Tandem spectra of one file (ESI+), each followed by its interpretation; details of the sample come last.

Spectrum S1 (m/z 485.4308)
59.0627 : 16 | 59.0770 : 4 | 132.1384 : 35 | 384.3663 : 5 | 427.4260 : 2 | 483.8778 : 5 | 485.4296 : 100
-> The ion is C28H57N2O4+. Another ion of the same compound would help confirm this. It comes off at 5.5 min.
Fragment ions: 485.4296 C28H57N2O4+ precursor; 427.4260 C26H55N2O2+; 132.1384 C7H18NO+

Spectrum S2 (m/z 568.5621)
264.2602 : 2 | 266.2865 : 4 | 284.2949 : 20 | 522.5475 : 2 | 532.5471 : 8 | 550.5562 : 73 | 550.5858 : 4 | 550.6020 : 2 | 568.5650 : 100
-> Ion C36H74NO3+, likely [M+H]+ of C36H73NO3; structure open. Likely class: Sphingolipids. It comes off at 7.6 min.
Fragment ions: 568.5650 C36H74NO3+ precursor; 550.5562 C36H72NO2+; 532.5471 C36H70NO+; 284.2949 C18H38NO+

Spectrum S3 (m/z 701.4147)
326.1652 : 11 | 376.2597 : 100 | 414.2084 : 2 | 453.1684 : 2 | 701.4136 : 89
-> Not annotated. It comes off at 0.6 min.

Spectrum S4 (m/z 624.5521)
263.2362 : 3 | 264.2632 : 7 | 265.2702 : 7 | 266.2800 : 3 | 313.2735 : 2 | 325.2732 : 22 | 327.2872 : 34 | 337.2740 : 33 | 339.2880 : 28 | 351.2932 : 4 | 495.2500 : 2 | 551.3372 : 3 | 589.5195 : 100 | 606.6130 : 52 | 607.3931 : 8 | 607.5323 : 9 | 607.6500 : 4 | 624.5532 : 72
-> Best ion formula, uncertain: C38H74NO5+. It comes off at 7.8 min.
Fragment ions: 624.5532 C38H74NO5+ precursor; 607.5323 C38H71O5+; 589.5195 C38H69O4+; 339.2880 C21H39O3+; 337.2740 C21H37O3+; 327.2872 C20H39O3+; 325.2732 C20H37O3+

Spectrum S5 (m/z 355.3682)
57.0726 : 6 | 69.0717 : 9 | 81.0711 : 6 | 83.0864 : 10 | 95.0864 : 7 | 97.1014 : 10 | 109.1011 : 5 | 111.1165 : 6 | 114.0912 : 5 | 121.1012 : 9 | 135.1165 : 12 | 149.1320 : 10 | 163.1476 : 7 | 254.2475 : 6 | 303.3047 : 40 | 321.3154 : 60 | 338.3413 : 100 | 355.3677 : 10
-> Level 3: related to FA 22:1 amide, with +H3N (+17.0265 Da). Ion formula C22H47N2O+. The link is tentative. It comes off at 4.5 min.
Fragment ions: 355.3677 C22H47N2O+ precursor; 338.3413 C22H44NO+; 254.2475 C16H32NO+; 163.1476 C12H19+; 149.1320 C11H17+; 135.1165 C10H15+; 121.1012 C9H13+; 114.0912 C6H12NO+; 111.1165 C8H15+; 109.1011 C8H13+; 97.1014 C7H13+; 95.0864 C7H11+; 83.0864 C6H11+

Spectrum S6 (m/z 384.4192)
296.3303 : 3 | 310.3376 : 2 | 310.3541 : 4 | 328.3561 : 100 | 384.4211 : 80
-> The ion is C25H54NO+. It comes off at 8.8 min.
Fragment ions: 384.4211 C25H54NO+ precursor; 328.3561 C21H46NO+

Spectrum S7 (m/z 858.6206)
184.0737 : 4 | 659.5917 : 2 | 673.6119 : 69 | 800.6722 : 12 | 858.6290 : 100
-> phosphatidylserine; PS 41:2; C47H88NO10P; [M+H]+. Only the total of carbons and double bonds is known. It comes off at 7.5 min.
Fragment ions: 858.6290 C47H89NO10P+ precursor; 673.6119 C44H81O4+

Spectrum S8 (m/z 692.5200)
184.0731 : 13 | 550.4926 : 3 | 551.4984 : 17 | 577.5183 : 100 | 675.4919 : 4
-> The ion is C37H75NO8P+. Likely class: Glycerophospholipids. It comes off at 6.3 min.
Fragment ions: 675.4919 C37H72O8P+; 184.0731 C5H15NO4P+

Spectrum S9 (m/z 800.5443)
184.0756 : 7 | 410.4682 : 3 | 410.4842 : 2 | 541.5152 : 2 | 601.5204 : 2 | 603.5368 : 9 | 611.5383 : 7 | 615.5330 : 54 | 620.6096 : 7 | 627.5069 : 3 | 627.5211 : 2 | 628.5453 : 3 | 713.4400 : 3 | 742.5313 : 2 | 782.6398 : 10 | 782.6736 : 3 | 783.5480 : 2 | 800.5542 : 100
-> Level 3: PS 37:3 | C43H78NO10P | [M+H]+. Sum composition; the individual chains are not resolved. It comes off at 5.9 min.
Fragment ions: 713.4400 C38H66O10P+; 628.5453 C37H75NO4P+; 615.5330 C40H71O4+; 611.5383 C41H71O3+

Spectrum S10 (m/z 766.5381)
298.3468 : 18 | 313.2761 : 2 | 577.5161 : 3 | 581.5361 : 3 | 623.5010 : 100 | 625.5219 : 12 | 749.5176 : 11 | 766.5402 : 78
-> [M+H]+ of PE 38:5, C43H76NO8P. It comes off at 5.7 min.
Fragment ions: 766.5402 C43H77NO8P+ precursor; 625.5219 C41H69O4+; 298.3468 C20H44N+

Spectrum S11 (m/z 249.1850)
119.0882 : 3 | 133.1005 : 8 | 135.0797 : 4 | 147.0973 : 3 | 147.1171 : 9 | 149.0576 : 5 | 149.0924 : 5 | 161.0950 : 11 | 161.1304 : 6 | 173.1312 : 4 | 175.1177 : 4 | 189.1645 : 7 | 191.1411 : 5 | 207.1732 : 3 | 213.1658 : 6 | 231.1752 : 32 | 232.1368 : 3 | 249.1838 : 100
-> The ion is C16H25O2+. It comes off at 0.6 min.
Fragment ions: 249.1838 C16H25O2+ precursor; 231.1752 C16H23O+; 207.1732 C14H23O+; 189.1645 C14H21+; 161.0950 C11H13O+; 147.1171 C11H15+; 135.0797 C9H11O+; 133.1005 C10H13+

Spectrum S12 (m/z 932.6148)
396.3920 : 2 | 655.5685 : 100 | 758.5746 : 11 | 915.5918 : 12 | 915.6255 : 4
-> The ion is C49H91NO13P+. Likely class: Glycerophospholipids. It comes off at 6.4 min.
Fragment ions: 915.5918 C49H88O13P+; 758.5746 C42H80NO10+

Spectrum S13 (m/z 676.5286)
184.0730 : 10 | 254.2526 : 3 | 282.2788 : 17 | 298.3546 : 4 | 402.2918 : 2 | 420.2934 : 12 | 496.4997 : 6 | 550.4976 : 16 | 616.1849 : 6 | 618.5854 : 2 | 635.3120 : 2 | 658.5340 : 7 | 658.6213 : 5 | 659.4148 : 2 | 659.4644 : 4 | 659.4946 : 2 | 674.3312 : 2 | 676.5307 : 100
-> ether phosphatidylcholine; PC O-29:1; C37H74NO7P; [M+H]+. It comes off at 5.7 min.
Fragment ions: 676.5307 C37H75NO7P+ precursor; 550.4976 C31H69NO4P+; 282.2788 C18H36NO+; 184.0730 C5H15NO4P+

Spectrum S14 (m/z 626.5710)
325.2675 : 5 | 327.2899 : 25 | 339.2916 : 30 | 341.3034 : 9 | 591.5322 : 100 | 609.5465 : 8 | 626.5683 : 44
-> The ion is C38H76NO5+. Likely class: Glycerolipids. It comes off at 8.2 min.
Fragment ions: 626.5683 C38H76NO5+ precursor; 609.5465 C38H73O5+; 591.5322 C38H71O4+; 341.3034 C21H41O3+; 339.2916 C24H37N+•; 327.2899 C20H39O3+

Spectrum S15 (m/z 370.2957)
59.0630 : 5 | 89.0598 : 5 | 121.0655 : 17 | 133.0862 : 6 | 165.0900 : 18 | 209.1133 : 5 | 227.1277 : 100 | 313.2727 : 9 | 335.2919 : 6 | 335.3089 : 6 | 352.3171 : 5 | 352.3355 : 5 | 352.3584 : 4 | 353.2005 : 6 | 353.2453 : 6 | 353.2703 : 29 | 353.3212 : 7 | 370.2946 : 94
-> The ion is C21H40NO4+. It comes off at 1.6 min.
Ranked candidates for C21H36O4 [M+NH4]+: 2-[2-[2-(4-nonylphenoxy)ethoxy]ethoxy]ethanol, CCCCCCCCCc1ccc(OCCOCCOCCO)cc1: 0.08; CCCCCCC(C)(C)c1ccc(OCCOCCOCCO)cc1: 0.07; other: 0.85
Fragment ions: 370.2946 C21H40NO4+ precursor; 353.2703 C21H37O4+; 313.2727 C19H37O3+; 227.1277 C12H19O4+; 165.0900 C10H13O2+; 121.0655 C8H9O+

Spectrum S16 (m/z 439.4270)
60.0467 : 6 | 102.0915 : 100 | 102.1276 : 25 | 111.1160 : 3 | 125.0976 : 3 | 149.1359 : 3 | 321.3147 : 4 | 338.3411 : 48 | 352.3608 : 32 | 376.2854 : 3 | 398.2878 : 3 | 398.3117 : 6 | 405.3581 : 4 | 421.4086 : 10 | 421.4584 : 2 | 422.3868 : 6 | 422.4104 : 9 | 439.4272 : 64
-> Unassigned. It comes off at 4.5 min.

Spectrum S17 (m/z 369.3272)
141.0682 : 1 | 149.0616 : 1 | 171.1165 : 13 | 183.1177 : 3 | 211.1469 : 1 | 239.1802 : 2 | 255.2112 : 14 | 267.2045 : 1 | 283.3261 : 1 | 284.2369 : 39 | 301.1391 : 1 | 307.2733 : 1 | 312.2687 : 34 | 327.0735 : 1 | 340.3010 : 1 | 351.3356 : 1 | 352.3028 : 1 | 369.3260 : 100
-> Ion C25H41N2+, likely [M+H]+ of C25H40N2; structure open. It comes off at 1.4 min.
Fragment ions: 369.3260 C25H41N2+ precursor; 312.2687 C22H34N+; 284.2369 C20H30N+; 255.2112 C19H27+; 239.1802 C18H23+; 183.1177 C14H15+; 171.1165 C13H15+

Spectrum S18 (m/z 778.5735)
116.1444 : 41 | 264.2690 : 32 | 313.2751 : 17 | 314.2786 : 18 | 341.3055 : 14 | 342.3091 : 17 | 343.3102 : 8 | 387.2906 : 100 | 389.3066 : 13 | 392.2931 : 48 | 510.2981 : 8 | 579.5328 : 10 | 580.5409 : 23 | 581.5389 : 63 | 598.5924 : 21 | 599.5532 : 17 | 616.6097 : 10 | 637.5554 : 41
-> The ion is C45H81NO7P+. Likely class: Glycerophospholipids. It comes off at 7.6 min.
Fragment ions: 637.5554 C43H73O3+; 598.5924 C41H76NO+; 579.5328 C37H71O4+; 510.2981 C27H45NO6P+; 389.3066 C25H41O3+; 387.2906 C25H39O3+; 341.3055 C21H41O3+; 313.2751 C19H37O3+; 264.2690 C18H34N+

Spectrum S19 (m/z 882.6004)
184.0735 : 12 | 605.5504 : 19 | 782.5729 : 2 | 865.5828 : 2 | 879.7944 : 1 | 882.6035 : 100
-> [M+H]+ of PC 44:10, C52H84NO8P (rule-based lipid annotation). Sum composition; the individual chains are not resolved. It comes off at 6.2 min.
Fragment ions: 882.6035 C52H85NO8P+ precursor; 605.5504 C39H73O4+; 184.0735 C5H15NO4P+

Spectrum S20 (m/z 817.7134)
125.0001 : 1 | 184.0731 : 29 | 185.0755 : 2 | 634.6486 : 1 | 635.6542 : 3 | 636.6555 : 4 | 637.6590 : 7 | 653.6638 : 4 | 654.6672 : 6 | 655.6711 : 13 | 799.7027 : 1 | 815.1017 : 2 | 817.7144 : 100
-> SM 42:0;O2, C47H97N2O6P, [M+H]+; sphingomyelin by its class-specific fragments. It comes off at 8.5 min.
Fragment ions: 817.7144 C47H98N2O6P+ precursor; 799.7027 C47H96N2O5P+; 637.6590 C41H85N2O2+; 184.0731 C5H15NO4P+

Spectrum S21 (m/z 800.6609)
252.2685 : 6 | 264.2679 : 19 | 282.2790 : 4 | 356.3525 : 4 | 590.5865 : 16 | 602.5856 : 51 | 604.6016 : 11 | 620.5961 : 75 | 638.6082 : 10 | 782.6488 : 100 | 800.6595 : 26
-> The ion is C46H90NO9+. Likely class: Fatty Acyls. It comes off at 7.7 min.
Fragment ions: 800.6595 C46H90NO9+ precursor; 782.6488 C46H88NO8+; 638.6082 C40H80NO4+; 620.5961 C40H78NO3+; 604.6016 C40H78NO2+; 602.5856 C40H76NO2+; 590.5865 C39H76NO2+; 356.3525 C22H46NO2+; 282.2790 C18H36NO+; 264.2679 C18H34N+; 252.2685 C17H34N+

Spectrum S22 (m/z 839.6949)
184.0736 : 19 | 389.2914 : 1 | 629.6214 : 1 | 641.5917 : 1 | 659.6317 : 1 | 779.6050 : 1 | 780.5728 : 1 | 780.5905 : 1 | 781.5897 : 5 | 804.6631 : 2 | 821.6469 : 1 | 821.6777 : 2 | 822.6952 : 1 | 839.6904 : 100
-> [M+H]+ of SM 44:3;O2, C49H95N2O6P (rule-based lipid annotation). It comes off at 7.7 min.
Fragment ions: 839.6904 C49H96N2O6P+ precursor; 804.6631 C49H91NO5P+; 184.0736 C5H15NO4P+

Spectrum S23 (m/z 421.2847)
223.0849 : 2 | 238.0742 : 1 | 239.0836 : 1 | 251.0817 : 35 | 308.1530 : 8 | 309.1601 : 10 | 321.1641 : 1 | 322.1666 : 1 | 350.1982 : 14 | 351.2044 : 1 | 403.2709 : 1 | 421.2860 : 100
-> Ion C27H37N2O2+, likely [M+H]+ of C27H36N2O2; structure open. Likely class: Anthracenes. It comes off at 4.9 min.
Ranked candidates for C27H36N2O2 [M+H]+: CCCCCCCCNc1ccc(NCCCCC)c2c1C(=O)c1ccccc1C2=O (in silico): 0.14; 1-(2-ethylhexylamino)-4-(pentylamino)anthracene-9,10-dione, CCCCCNc1ccc(NCC(CC)CCCC)c2c1C(=O)c1ccccc1C2=O: 0.06; CCCCC(CC)CNc1ccc(NCCC(C)C)c2c1C(=O)c1ccccc1C2=O: 0.04; other: 0.76
Fragment ions: 421.2860 C27H37N2O2+ precursor; 350.1982 C22H26N2O2+•; 309.1601 C19H21N2O2+; 308.1530 C19H20N2O2+•; 251.0817 C15H11N2O2+

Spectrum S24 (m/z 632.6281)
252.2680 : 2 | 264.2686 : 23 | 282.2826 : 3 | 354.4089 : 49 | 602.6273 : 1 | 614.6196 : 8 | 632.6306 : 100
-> Ion C42H82NO2+, likely [M+H-H2O]+ of C42H83NO3; structure open. Likely class: Sphingolipids. It comes off at 9.0 min.
Fragment ions: 632.6306 C42H82NO2+ precursor; 614.6196 C42H80NO+; 354.4089 C24H52N+; 264.2686 C18H34N+; 252.2680 C17H34N+

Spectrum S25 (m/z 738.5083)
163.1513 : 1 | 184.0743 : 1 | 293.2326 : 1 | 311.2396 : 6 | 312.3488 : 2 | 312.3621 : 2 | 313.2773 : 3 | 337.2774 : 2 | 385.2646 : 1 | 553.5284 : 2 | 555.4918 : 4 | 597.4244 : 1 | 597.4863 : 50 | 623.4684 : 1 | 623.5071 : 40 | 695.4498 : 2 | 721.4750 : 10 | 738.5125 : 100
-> Level 3: PE 36:5 | C41H72NO8P | [M+H]+. It comes off at 5.7 min.
Fragment ions: 738.5125 C41H73NO8P+ precursor; 623.5071 C37H70NO4P+•; 597.4863 C39H65O4+; 555.4918 C34H68O3P+

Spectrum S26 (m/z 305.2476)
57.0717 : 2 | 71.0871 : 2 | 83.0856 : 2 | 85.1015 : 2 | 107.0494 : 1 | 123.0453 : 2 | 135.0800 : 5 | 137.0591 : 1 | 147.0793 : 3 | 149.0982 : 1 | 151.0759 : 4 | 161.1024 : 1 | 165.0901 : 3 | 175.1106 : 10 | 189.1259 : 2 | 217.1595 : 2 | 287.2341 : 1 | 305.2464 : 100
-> The ion is C20H33O2+. It comes off at 3.0 min.
Fragment ions: 305.2464 C20H33O2+ precursor; 217.1595 C15H21O+; 175.1106 C12H15O+; 165.0901 C10H13O2+; 151.0759 C9H11O2+; 147.0793 C10H11O+; 137.0591 C8H9O2+; 135.0800 C9H11O+; 107.0494 C7H7O+; 85.1015 C6H13+; 83.0856 C6H11+

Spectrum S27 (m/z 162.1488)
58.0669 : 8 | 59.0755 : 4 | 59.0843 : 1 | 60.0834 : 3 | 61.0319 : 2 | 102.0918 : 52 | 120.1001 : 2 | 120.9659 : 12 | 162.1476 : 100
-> The ion is C8H20NO2+. It comes off at 0.4 min.
Ranked candidates for C8H20NO2 [M]+: CCCOC(O)C[N+](C)(C)C (in silico): 0.14; CC(C)OC(O)C[N+](C)(C)C (in silico): 0.07; 2,4-dihydroxypentyl(trimethyl)azanium, CC(O)CC(O)C[N+](C)(C)C: 0.04; other: 0.75
Fragment ions: 162.1476 C8H20NO2+ precursor; 102.0918 C5H12NO+

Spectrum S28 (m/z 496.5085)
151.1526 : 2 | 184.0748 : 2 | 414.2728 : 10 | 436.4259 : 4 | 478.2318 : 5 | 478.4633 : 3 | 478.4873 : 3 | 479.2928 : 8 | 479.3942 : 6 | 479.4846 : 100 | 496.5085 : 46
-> The ion is C32H66NO2+. It comes off at 5.7 min.
Fragment ions: 496.5085 C32H66NO2+ precursor; 479.4846 C32H63O2+

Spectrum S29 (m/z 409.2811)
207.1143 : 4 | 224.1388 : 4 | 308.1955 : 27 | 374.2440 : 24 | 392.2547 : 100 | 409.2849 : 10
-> Best ion formula, uncertain: C21H37N4O4+. It comes off at 0.8 min.
Fragment ions: 409.2849 C21H37N4O4+ precursor; 392.2547 C21H34N3O4+; 374.2440 C21H32N3O3+; 308.1955 C16H26N3O3+

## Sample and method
Source: Mus musculus
This injection: strain: C57BL/6; treatment: high-fat diet plus streptozotocin, diet reversed to control; material: dorsal root ganglia; time: 24 weeks of age
Dataset: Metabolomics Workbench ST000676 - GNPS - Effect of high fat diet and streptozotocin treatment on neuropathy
